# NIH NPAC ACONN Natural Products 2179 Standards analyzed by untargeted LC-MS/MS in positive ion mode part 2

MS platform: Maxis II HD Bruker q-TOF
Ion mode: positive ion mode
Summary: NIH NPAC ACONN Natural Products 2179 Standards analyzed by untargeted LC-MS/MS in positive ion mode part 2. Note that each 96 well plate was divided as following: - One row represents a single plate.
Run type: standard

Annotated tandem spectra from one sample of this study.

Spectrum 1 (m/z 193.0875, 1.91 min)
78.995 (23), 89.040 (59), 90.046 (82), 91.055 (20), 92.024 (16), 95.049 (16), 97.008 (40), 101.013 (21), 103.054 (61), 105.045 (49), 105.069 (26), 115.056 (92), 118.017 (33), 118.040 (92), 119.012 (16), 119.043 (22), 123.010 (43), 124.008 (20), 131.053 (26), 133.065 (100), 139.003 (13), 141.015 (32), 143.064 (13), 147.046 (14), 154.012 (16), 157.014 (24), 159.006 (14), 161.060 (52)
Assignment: Ion formula C11H13O3+; adduct and structure open. Confidence 0.97.
Candidates, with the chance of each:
  methyl 4-methoxycinnamate, COC(=O)C=Cc1ccc(OC)cc1 as [M+H]+, p=0.25
  Sinapyl alcohol, COc1cc(C=CCO)cc(OC)c1O as [M+H-H2O]+, p=0.15
  other, p=0.60

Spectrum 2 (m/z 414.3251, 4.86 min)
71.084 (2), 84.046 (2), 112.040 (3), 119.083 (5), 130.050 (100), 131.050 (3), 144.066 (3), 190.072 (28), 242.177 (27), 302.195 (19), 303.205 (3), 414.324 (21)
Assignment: Likely formula C23H43NO5 ([M+H]+, ion C23H44NO5+). Confidence 0.95.
